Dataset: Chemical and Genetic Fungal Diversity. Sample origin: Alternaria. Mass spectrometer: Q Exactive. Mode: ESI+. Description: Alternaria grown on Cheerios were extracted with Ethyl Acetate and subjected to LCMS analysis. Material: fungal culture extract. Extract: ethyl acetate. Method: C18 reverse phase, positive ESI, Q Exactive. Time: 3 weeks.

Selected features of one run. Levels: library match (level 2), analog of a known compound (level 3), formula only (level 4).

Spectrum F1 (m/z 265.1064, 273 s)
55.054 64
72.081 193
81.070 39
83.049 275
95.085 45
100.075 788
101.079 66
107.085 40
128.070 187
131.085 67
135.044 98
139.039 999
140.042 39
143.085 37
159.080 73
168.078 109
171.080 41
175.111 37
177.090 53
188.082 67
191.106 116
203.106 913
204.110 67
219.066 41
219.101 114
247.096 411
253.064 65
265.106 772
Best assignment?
C14H17O5+; most likely C14H16O5 as [M+H]+. No structure assigned.
Ranked candidates for C14H16O5 [M+H]+: Infectopyrone, COc1cc(C(C)=CC(C)=CC(=O)O)oc(=O)c1C: 24% | COc1cc(C(C)C2OC(=O)C=C2C)oc(=O)c1C: 9% | something else: 67%

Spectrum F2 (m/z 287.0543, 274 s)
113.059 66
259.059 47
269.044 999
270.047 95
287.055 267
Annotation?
Composition C15H11O6+; not identified further.

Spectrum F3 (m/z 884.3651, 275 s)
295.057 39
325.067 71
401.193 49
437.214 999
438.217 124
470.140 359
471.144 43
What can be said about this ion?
No annotation.

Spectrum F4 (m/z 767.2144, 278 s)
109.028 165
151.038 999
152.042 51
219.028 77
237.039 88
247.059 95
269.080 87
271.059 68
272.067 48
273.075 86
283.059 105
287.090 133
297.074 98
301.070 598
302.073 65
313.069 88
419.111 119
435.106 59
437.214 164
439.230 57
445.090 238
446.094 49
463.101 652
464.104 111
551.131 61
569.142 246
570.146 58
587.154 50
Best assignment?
Not annotated.

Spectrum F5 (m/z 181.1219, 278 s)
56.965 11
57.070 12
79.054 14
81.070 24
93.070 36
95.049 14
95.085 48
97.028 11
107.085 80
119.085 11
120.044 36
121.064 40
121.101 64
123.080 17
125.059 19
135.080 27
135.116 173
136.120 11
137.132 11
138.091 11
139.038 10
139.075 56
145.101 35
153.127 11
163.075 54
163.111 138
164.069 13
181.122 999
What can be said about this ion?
[M+H]+ of C11H16O2. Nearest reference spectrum Dihydroactinidiolide, O=C1C=C2C(C)(C)CCCC2(C)O1; the fit is partial, so an isomer is as likely.

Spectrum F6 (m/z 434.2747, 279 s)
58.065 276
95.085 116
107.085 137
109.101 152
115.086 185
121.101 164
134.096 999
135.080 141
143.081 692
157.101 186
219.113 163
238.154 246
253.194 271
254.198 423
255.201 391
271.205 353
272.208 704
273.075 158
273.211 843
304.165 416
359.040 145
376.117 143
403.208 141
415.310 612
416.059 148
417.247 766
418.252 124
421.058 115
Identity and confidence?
C22H36N5O4+; most likely C22H32N4O4 as [M+NH4]+. No structure assigned.

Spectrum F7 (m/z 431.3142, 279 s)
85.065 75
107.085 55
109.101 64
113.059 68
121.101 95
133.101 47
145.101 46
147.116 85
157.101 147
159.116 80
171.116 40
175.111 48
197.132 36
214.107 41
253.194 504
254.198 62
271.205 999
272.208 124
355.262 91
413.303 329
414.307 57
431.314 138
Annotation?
Composition C27H43O4+; not identified further.

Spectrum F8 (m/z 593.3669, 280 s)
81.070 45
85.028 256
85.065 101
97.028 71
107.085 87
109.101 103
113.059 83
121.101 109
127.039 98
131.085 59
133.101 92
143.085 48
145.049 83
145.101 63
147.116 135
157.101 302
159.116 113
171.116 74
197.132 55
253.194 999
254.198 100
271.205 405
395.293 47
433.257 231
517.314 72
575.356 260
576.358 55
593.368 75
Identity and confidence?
Composition C33H53O9+; not identified further. Likely class: Steroids and steroid derivatives.

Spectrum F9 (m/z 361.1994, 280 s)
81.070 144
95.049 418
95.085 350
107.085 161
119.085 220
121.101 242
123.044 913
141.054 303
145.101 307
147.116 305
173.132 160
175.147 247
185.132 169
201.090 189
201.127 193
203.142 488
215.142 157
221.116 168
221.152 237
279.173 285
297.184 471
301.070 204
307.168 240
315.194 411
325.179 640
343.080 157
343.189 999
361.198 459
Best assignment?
Composition C21H29O5+; not identified further. Likely class: Prenol lipids.

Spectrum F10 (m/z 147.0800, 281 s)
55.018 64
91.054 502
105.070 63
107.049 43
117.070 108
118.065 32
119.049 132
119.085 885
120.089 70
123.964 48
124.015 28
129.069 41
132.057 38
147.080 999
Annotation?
Composition C10H11O+; not identified further.

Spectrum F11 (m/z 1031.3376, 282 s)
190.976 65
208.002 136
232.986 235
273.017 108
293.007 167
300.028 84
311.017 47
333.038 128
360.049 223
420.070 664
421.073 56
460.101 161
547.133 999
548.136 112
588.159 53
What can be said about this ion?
No annotation.

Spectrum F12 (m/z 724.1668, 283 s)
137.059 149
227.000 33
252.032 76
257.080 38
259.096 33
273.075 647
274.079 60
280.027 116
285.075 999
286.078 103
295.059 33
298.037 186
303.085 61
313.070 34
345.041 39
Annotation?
No annotation.

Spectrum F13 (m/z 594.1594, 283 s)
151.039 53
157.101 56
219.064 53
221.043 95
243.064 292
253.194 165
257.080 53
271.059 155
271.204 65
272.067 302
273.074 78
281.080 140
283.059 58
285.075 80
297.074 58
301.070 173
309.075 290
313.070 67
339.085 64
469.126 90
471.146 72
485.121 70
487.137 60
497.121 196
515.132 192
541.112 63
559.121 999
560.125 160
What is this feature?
C30H28NO12+; most likely C30H24O12 as [M+NH4]+. No structure assigned.
Ranked candidates for C30H24O12 [M+NH4]+: COc1cc(O)c2c(c1)C1=C(c3c(O)c(O)cc(C)c3-c3cc(OC)cc(O)c3C(=O)O)C(=O)C(O)=CC1(C)OC2=O: 20% | COc1cc(O)c2c(c1)C1=CC(=O)C3(O)Oc4c(O)cc(C)c(-c5cc(OC)cc(O)c5C(=O)O)c4C3C1(C)OC2=O (in silico): 3% | something else: 77%

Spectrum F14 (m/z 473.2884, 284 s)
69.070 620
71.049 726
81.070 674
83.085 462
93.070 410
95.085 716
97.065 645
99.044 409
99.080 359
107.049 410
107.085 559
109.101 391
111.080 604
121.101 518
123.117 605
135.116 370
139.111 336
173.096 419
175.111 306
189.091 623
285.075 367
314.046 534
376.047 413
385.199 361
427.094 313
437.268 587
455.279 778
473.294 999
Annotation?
No confident match or formula.

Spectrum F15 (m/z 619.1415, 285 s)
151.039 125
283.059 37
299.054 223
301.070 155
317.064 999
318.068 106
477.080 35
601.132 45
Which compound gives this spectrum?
Not annotated.

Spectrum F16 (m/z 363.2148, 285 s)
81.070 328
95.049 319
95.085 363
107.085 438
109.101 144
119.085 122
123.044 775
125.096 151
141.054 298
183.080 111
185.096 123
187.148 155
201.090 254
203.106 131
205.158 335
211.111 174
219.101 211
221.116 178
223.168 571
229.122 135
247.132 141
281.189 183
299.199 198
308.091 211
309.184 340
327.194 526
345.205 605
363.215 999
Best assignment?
Composition C21H31O5+; not identified further. Likely class: Prenol lipids.

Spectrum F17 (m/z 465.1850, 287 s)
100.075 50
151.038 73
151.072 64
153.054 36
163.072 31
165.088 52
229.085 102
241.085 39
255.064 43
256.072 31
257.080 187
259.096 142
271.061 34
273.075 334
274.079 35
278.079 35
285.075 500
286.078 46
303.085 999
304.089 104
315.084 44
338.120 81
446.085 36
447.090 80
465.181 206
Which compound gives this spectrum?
Not annotated.

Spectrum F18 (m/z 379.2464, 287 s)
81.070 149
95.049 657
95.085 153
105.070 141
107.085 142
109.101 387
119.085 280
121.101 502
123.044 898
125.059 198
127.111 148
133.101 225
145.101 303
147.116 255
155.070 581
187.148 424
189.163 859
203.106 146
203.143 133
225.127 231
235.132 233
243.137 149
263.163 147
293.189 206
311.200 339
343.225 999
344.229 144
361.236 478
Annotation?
Composition C22H35O5+; not identified further.

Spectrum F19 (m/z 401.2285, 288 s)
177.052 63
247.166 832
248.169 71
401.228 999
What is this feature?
C22H34NaO5+; most likely C22H34O5 as [M+Na]+. No structure assigned. Likely class: Prenol lipids.
Ranked candidates for C22H34O5 [M+Na]+: Tricycloalternarene 7b, COC1CCC2=C(CC3C(C(C)CCC(O)C(C)(C)O)=CCC3(C)O2)C1=O: 9% | Tricycloalternarene 7a, COC1CCC(=O)C2=C1OC1(C)CC=C(C(C)CCC(O)C(C)(C)O)C1C2: 7% | something else: 84%

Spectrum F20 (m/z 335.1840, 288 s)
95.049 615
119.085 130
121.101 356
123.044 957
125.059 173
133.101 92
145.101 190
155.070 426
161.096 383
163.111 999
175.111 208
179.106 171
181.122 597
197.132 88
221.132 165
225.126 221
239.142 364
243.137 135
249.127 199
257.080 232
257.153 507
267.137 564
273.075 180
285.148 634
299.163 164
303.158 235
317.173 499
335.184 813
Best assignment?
Composition C19H27O5+; not identified further.

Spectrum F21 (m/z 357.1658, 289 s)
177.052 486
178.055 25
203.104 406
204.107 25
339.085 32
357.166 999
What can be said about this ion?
C19H26NaO5+; most likely C19H26O5 as [M+Na]+. No structure assigned.

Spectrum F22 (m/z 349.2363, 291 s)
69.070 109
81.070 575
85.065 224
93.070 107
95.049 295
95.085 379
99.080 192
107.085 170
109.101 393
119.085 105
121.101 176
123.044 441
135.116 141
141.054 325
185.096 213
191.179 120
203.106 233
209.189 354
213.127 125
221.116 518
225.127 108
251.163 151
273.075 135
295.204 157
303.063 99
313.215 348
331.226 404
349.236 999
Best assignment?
Composition C21H33O4+; not identified further.
